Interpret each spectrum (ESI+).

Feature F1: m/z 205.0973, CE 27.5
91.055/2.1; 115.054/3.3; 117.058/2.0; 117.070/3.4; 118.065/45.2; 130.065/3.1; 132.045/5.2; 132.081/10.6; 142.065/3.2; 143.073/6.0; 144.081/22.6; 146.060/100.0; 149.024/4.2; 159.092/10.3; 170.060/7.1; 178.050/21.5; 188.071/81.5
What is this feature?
[M+H]+ of Tryptophan (C11H12N2O2); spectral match. NC(Cc1c[nH]c2ccccc12)C(=O)O A positional isomer or stereoisomer could give the same spectrum. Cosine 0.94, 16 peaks.
Fragment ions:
- 188.071: C11H10NO2+
- 170.060: C11H8NO+
- 159.092: C10H11N2+ tryptophan immonium
- 146.060: C9H8NO+
- 144.081: C10H10N+
- 142.065: C10H8N+
- 132.081: C9H10N+ (*Cc1c[nH]c2ccccc12)
- 130.065: C9H8N+ indolylmethyl (quinolinium)
- 118.065: C8H8N+ (*c1c[nH]c2ccccc12)
- 117.070: C9H9+
- 115.054: C9H7+
- 91.055: C7H7+

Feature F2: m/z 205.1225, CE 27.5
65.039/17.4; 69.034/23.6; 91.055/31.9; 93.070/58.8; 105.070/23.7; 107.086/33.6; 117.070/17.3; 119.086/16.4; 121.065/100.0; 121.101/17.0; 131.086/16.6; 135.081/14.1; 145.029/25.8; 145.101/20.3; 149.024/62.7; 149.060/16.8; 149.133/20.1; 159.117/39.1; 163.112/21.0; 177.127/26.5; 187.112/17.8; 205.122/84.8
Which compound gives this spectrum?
Composition C13H17O2+; not identified further.
Fragment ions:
- 205.122: C13H17O2+ precursor
- 187.112: C13H15O+
- 177.127: C12H17O+
- 163.112: C11H15O+
- 159.117: C12H15+
- 149.133: C11H17+
- 149.060: C9H9O2+
- 145.101: C11H13+
- 135.081: C9H11O+
- 131.086: C10H11+
- 121.101: C9H13+
- 121.065: C8H9O+
- 119.086: C9H11+
- 117.070: C9H9+
- 107.086: C8H11+
- 105.070: C8H9+
- 93.070: C7H9+
- 91.055: C7H7+
- 69.034: C4H5O+
- 65.039: C5H5+

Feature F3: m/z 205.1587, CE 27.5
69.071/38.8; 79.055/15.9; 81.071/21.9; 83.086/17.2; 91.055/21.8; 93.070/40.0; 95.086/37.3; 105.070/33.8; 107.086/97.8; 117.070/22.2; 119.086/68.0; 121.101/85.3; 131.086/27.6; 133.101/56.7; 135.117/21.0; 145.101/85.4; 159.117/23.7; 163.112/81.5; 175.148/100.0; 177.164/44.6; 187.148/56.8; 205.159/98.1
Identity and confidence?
Composition C14H21O+; not identified further.
Fragment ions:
- 205.159: C14H21O+ precursor
- 187.148: C14H19+
- 177.164: C13H21+
- 175.148: C13H19+
- 163.112: C11H15O+
- 159.117: C12H15+
- 145.101: C11H13+
- 135.117: C10H15+
- 133.101: C10H13+
- 131.086: C10H11+
- 121.101: C9H13+
- 119.086: C9H11+
- 117.070: C9H9+
- 107.086: C8H11+
- 105.070: C8H9+
- 95.086: C7H11+
- 93.070: C7H9+
- 91.055: C7H7+
- 83.086: C6H11+
- 81.071: C6H9+
- 79.055: C6H7+
- 69.071: C5H9+

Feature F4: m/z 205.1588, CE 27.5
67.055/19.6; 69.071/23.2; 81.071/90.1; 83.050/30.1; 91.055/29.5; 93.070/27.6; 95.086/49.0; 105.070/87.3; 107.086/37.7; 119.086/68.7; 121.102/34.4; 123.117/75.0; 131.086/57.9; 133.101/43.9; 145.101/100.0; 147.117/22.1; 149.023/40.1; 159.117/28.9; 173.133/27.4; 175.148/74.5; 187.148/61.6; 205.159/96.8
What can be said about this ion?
Composition C14H21O+; not identified further.
Fragment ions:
- 205.159: C14H21O+ precursor
- 187.148: C14H19+
- 175.148: C13H19+
- 173.133: C13H17+
- 159.117: C12H15+
- 147.117: C11H15+
- 145.101: C11H13+
- 133.101: C10H13+
- 131.086: C10H11+
- 123.117: C9H15+
- 121.102: C9H13+
- 119.086: C9H11+
- 107.086: C8H11+
- 105.070: C8H9+
- 95.086: C7H11+
- 93.070: C7H9+
- 91.055: C7H7+
- 83.050: C5H7O+
- 81.071: C6H9+
- 69.071: C5H9+
- 67.055: C5H7+

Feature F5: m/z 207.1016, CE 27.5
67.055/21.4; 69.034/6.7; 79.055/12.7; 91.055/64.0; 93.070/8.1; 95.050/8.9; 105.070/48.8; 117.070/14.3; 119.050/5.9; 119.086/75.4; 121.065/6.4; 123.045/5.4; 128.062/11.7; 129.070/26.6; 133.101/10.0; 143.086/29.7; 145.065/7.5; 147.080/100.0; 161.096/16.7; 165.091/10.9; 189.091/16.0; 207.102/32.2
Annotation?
Composition C12H15O3+; not identified further.
Fragment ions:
- 207.102: C12H15O3+ precursor
- 189.091: C12H13O2+
- 165.091: C10H13O2+
- 161.096: C11H13O+
- 147.080: C10H11O+
- 145.065: C10H9O+
- 143.086: C11H11+
- 133.101: C10H13+
- 129.070: C10H9+
- 128.062: C10H8+•
- 123.045: C7H7O2+
- 121.065: C8H9O+
- 119.086: C9H11+
- 119.050: C8H7O+
- 117.070: C9H9+
- 105.070: C8H9+
- 95.050: C6H7O+
- 93.070: C7H9+
- 91.055: C7H7+
- 79.055: C6H7+
- 69.034: C4H5O+
- 67.055: C5H7+

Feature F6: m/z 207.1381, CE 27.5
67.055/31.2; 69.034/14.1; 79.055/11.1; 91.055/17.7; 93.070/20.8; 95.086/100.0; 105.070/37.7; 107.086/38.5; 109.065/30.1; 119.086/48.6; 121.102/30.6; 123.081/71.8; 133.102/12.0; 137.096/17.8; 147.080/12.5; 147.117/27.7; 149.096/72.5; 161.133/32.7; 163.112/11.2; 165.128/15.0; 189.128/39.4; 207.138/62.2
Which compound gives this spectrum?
Composition C13H19O2+; not identified further.
Candidates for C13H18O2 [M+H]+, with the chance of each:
- 8% 4-Oxo-b-ionone, CC(=O)C=CC1=C(C)C(=O)CCC1(C)C
- 5% 3,5,5-trimethyl-4-[(E)-3-oxobut-1-enyl]cyclohex-2-en-1-one, CC(=O)C=CC1C(C)=CC(=O)CC1(C)C
- 87% something else
Fragment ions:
- 207.138: C13H19O2+ precursor
- 189.128: C13H17O+
- 165.128: C11H17O+
- 163.112: C11H15O+
- 161.133: C12H17+
- 149.096: C10H13O+
- 147.117: C11H15+
- 147.080: C10H11O+
- 137.096: C9H13O+
- 133.102: C10H13+
- 123.081: C8H11O+
- 121.102: C9H13+
- 119.086: C9H11+
- 109.065: C7H9O+
- 107.086: C8H11+
- 105.070: C8H9+
- 95.086: C7H11+
- 93.070: C7H9+
- 91.055: C7H7+
- 79.055: C6H7+
- 69.034: C4H5O+
- 67.055: C5H7+

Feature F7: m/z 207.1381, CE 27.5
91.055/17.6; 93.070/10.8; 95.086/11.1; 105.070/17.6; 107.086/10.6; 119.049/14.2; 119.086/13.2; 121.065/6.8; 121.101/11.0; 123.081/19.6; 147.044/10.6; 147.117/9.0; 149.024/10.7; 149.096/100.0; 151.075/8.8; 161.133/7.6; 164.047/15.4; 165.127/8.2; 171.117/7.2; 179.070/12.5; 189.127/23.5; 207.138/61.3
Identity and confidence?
Composition C13H19O2+; not identified further.
Fragment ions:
- 207.138: C13H19O2+ precursor
- 189.127: C13H17O+
- 171.117: C13H15+
- 165.127: C11H17O+
- 161.133: C12H17+
- 151.075: C9H11O2+
- 149.096: C10H13O+
- 147.117: C11H15+
- 123.081: C8H11O+
- 121.101: C9H13+
- 121.065: C8H9O+
- 119.086: C9H11+
- 119.049: C8H7O+
- 107.086: C8H11+
- 105.070: C8H9+
- 95.086: C7H11+
- 93.070: C7H9+
- 91.055: C7H7+

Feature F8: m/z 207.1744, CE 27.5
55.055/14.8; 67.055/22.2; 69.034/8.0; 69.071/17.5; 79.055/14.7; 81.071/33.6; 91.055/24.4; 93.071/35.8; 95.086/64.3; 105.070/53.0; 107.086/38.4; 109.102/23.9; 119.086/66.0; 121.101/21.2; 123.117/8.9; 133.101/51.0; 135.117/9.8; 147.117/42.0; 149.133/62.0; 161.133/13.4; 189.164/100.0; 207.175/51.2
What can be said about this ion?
Composition C14H23O+; not identified further.
Candidates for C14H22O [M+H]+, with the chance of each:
- 10% alpha-Irone, CC(=O)C=CC1C(C)=CCC(C)C1(C)C
- 90% something else
Fragment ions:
- 207.175: C14H23O+ precursor
- 189.164: C14H21+
- 161.133: C12H17+
- 149.133: C11H17+
- 147.117: C11H15+
- 135.117: C10H15+
- 133.101: C10H13+
- 123.117: C9H15+
- 121.101: C9H13+
- 119.086: C9H11+
- 109.102: C8H13+
- 107.086: C8H11+
- 105.070: C8H9+
- 95.086: C7H11+
- 93.071: C7H9+
- 91.055: C7H7+
- 81.071: C6H9+
- 79.055: C6H7+
- 69.071: C5H9+
- 69.034: C4H5O+
- 67.055: C5H7+
- 55.055: C4H7+

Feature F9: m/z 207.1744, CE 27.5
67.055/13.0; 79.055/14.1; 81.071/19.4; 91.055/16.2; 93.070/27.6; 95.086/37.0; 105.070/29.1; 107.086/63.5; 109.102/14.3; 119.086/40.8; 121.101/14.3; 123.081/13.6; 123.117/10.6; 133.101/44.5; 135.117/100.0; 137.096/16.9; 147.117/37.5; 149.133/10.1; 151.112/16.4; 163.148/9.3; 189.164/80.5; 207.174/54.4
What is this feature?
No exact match. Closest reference: b-Caryophyllene oxide, C=C1CCC2OC2(C)CCC2C1CC2(C)C ([M+H]+ 221.1900), shifted by -14.0157 (-CH2). That gives C14H22O ([M+H]+). Likely change: one CH2 fewer (demethylated form or lower homolog). The scaffold is a hypothesis.
Fragment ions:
- 207.174: C14H23O+ precursor
- 189.164: C14H21+
- 163.148: C12H19+
- 151.112: C10H15O+
- 149.133: C11H17+
- 147.117: C11H15+
- 137.096: C9H13O+
- 135.117: C10H15+
- 133.101: C10H13+
- 123.117: C9H15+
- 123.081: C8H11O+
- 121.101: C9H13+
- 119.086: C9H11+
- 109.102: C8H13+
- 107.086: C8H11+
- 105.070: C8H9+
- 95.086: C7H11+
- 93.070: C7H9+
- 91.055: C7H7+
- 81.071: C6H9+
- 79.055: C6H7+
- 67.055: C5H7+

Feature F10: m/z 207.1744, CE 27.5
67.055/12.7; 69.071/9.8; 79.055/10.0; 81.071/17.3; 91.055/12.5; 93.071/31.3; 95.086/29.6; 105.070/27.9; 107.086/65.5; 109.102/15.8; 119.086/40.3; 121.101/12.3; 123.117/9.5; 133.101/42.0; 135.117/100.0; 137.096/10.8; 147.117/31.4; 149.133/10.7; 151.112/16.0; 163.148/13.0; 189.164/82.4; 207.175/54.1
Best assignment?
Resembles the [M+H-2H2O]+ spectrum of Dihydrojasmonic Acid (CCCCCC1C(=O)CCC1CC(=O)O, m/z 177.1274); the precursor differs by +C2H6. Ion formula C14H23O+. The formula is firmer than the structure.
Fragment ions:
- 207.175: C14H23O+ precursor
- 189.164: C14H21+
- 163.148: C12H19+
- 151.112: C10H15O+
- 149.133: C11H17+
- 147.117: C11H15+
- 137.096: C9H13O+
- 135.117: C10H15+
- 133.101: C10H13+
- 123.117: C9H15+
- 121.101: C9H13+
- 119.086: C9H11+
- 109.102: C8H13+
- 107.086: C8H11+
- 105.070: C8H9+
- 95.086: C7H11+
- 93.071: C7H9+
- 91.055: C7H7+
- 81.071: C6H9+
- 79.055: C6H7+
- 69.071: C5H9+
- 67.055: C5H7+

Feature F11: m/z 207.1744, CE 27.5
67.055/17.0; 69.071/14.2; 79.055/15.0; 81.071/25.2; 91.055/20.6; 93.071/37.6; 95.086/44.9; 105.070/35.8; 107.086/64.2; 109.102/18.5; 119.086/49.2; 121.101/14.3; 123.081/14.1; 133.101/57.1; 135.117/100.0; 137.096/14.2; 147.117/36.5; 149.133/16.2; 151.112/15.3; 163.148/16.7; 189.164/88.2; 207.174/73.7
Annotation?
Level 3: related to the [M+H-2H2O]+ ion of Dihydrojasmonic Acid, CCCCCC1C(=O)CCC1CC(=O)O, with +C2H6 (+30.0470 Da). That gives C14H23O+. The formula is firmer than the structure.
Fragment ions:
- 207.174: C14H23O+ precursor
- 189.164: C14H21+
- 163.148: C12H19+
- 151.112: C10H15O+
- 149.133: C11H17+
- 147.117: C11H15+
- 137.096: C9H13O+
- 135.117: C10H15+
- 133.101: C10H13+
- 123.081: C8H11O+
- 121.101: C9H13+
- 119.086: C9H11+
- 109.102: C8H13+
- 107.086: C8H11+
- 105.070: C8H9+
- 95.086: C7H11+
- 93.071: C7H9+
- 91.055: C7H7+
- 81.071: C6H9+
- 79.055: C6H7+
- 69.071: C5H9+
- 67.055: C5H7+

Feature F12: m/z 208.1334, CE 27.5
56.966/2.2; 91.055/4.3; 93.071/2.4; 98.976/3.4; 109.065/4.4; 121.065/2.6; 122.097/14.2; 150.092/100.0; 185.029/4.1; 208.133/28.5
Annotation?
Composition C12H18NO2+; not identified further.
Fragment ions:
- 208.133: C12H18NO2+ precursor
- 150.092: C9H12NO+
- 122.097: C8H12N+
- 109.065: C7H9O+
- 91.055: C7H7+

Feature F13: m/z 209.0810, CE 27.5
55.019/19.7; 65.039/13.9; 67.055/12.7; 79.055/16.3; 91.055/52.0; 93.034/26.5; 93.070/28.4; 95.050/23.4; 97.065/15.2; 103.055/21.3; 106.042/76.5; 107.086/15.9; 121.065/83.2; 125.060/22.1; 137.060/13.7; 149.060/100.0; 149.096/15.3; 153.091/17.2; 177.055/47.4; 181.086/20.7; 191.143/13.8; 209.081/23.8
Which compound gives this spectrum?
Composition C11H13O4+; not identified further.
Fragment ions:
- 209.081: C11H13O4+ precursor
- 181.086: C10H13O3+
- 177.055: C10H9O3+
- 153.091: C9H13O2+
- 149.060: C9H9O2+
- 137.060: C8H9O2+
- 125.060: C7H9O2+
- 121.065: C8H9O+
- 107.086: C8H11+
- 106.042: C7H6O+•
- 103.055: C8H7+
- 97.065: C6H9O+
- 95.050: C6H7O+
- 93.070: C7H9+
- 93.034: C6H5O+
- 91.055: C7H7+
- 79.055: C6H7+
- 67.055: C5H7+
- 65.039: C5H5+
- 55.019: C3H3O+

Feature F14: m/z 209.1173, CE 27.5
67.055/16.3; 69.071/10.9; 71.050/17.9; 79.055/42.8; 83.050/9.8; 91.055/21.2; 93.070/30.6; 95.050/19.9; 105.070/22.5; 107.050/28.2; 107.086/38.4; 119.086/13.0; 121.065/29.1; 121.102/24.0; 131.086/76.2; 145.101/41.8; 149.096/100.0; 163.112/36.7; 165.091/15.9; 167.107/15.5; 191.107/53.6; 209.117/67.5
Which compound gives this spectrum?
Composition C12H17O3+; not identified further.
Fragment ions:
- 209.117: C12H17O3+ precursor
- 191.107: C12H15O2+
- 167.107: C10H15O2+
- 165.091: C10H13O2+
- 163.112: C11H15O+
- 149.096: C10H13O+
- 145.101: C11H13+
- 131.086: C10H11+
- 121.102: C9H13+
- 121.065: C8H9O+
- 119.086: C9H11+
- 107.086: C8H11+
- 107.050: C7H7O+
- 105.070: C8H9+
- 95.050: C6H7O+
- 93.070: C7H9+
- 91.055: C7H7+
- 83.050: C5H7O+
- 79.055: C6H7+
- 71.050: C4H7O+
- 69.071: C5H9+
- 67.055: C5H7+

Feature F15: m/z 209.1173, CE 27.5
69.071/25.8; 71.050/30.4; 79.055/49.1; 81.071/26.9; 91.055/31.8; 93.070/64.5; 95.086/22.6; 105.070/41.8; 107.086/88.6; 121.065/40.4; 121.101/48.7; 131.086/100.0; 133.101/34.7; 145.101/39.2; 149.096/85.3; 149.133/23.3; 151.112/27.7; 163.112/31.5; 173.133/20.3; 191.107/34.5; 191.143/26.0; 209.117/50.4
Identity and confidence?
Composition C12H17O3+; not identified further.
Fragment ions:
- 209.117: C12H17O3+ precursor
- 191.107: C12H15O2+
- 163.112: C11H15O+
- 151.112: C10H15O+
- 149.096: C10H13O+
- 145.101: C11H13+
- 133.101: C10H13+
- 131.086: C10H11+
- 121.101: C9H13+
- 121.065: C8H9O+
- 107.086: C8H11+
- 105.070: C8H9+
- 95.086: C7H11+
- 93.070: C7H9+
- 91.055: C7H7+
- 81.071: C6H9+
- 79.055: C6H7+
- 71.050: C4H7O+
- 69.071: C5H9+

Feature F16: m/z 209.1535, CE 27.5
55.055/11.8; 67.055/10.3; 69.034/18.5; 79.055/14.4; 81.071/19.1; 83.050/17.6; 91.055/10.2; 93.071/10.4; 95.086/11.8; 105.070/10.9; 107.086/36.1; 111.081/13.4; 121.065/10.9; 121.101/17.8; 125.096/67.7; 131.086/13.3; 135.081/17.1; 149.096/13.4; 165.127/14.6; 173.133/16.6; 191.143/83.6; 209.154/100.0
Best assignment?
Composition C13H21O2+; not identified further.
Fragment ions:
- 209.154: C13H21O2+ precursor
- 191.143: C13H19O+
- 173.133: C13H17+
- 165.127: C11H17O+
- 149.096: C10H13O+
- 135.081: C9H11O+
- 131.086: C10H11+
- 125.096: C8H13O+
- 121.101: C9H13+
- 121.065: C8H9O+
- 111.081: C7H11O+
- 107.086: C8H11+
- 105.070: C8H9+
- 95.086: C7H11+
- 93.071: C7H9+
- 91.055: C7H7+
- 83.050: C5H7O+
- 81.071: C6H9+
- 79.055: C6H7+
- 69.034: C4H5O+
- 67.055: C5H7+
- 55.055: C4H7+

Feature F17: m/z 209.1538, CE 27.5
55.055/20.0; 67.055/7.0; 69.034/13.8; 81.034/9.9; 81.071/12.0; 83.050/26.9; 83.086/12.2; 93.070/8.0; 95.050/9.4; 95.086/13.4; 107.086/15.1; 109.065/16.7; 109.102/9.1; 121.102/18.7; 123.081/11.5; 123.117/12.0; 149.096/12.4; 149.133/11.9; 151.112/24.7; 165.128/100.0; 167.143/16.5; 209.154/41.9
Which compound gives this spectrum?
Composition C13H21O2+; not identified further.
Fragment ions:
- 209.154: C13H21O2+ precursor
- 167.143: C11H19O+
- 165.128: C11H17O+
- 151.112: C10H15O+
- 149.133: C11H17+
- 149.096: C10H13O+
- 123.117: C9H15+
- 123.081: C8H11O+
- 121.102: C9H13+
- 109.102: C8H13+
- 109.065: C7H9O+
- 107.086: C8H11+
- 95.086: C7H11+
- 95.050: C6H7O+
- 93.070: C7H9+
- 83.086: C6H11+
- 83.050: C5H7O+
- 81.071: C6H9+
- 81.034: C5H5O+
- 69.034: C4H5O+
- 67.055: C5H7+
- 55.055: C4H7+

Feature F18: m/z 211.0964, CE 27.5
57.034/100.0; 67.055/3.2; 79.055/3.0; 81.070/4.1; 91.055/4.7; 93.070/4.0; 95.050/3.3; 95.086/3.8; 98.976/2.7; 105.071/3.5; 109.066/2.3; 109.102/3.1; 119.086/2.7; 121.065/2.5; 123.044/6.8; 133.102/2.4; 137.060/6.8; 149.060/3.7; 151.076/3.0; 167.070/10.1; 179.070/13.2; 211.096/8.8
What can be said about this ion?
Composition C11H15O4+; not identified further.
Fragment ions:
- 211.096: C11H15O4+ precursor
- 179.070: C10H11O3+
- 167.070: C9H11O3+
- 137.060: C8H9O2+
- 123.044: C7H7O2+
- 93.070: C7H9+
- 91.055: C7H7+
- 81.070: C6H9+
- 57.034: C3H5O+

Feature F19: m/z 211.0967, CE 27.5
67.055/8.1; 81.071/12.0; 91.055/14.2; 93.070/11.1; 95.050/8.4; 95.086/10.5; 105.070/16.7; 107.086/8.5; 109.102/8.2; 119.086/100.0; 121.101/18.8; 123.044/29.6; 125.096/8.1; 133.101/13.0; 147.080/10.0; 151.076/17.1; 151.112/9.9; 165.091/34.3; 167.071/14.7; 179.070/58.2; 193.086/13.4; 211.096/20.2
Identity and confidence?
C11H15O4+; most likely C11H14O4 as [M+H]+. No structure assigned.
Fragment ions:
- 211.096: C11H15O4+ precursor
- 193.086: C11H13O3+
- 179.070: C10H11O3+
- 167.071: C9H11O3+
- 165.091: C10H13O2+
- 151.076: C9H11O2+
- 147.080: C10H11O+
- 133.101: C10H13+
- 125.096: C8H13O+
- 123.044: C7H7O2+
- 121.101: C9H13+
- 119.086: C9H11+
- 109.102: C8H13+
- 107.086: C8H11+
- 105.070: C8H9+
- 95.086: C7H11+
- 95.050: C6H7O+
- 93.070: C7H9+
- 91.055: C7H7+
- 81.071: C6H9+
- 67.055: C5H7+

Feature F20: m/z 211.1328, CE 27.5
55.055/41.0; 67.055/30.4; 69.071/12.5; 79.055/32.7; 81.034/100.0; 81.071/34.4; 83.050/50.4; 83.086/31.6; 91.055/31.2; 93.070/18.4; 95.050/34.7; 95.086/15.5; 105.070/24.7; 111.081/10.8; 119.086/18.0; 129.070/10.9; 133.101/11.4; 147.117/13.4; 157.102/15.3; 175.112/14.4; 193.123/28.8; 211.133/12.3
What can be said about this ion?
Composition C12H19O3+; not identified further.
Candidates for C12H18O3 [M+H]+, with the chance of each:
- 47% 2-furan-octanoic acid, O=C(O)CCCCCCCc1ccco1
- 53% something else
Fragment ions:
- 211.133: C12H19O3+ precursor
- 193.123: C12H17O2+
- 175.112: C12H15O+
- 157.102: C12H13+
- 147.117: C11H15+
- 133.101: C10H13+
- 129.070: C10H9+
- 119.086: C9H11+
- 111.081: C7H11O+
- 105.070: C8H9+
- 95.086: C7H11+
- 95.050: C6H7O+
- 93.070: C7H9+
- 91.055: C7H7+
- 83.086: C6H11+
- 83.050: C5H7O+
- 81.071: C6H9+
- 81.034: C5H5O+
- 79.055: C6H7+
- 69.071: C5H9+
- 67.055: C5H7+
- 55.055: C4H7+

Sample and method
Study organism: Punica granatum
MS platform: Q Exactive
Data set: Reference metabolome of Punica granatum, several tissues, redundant spectra removed
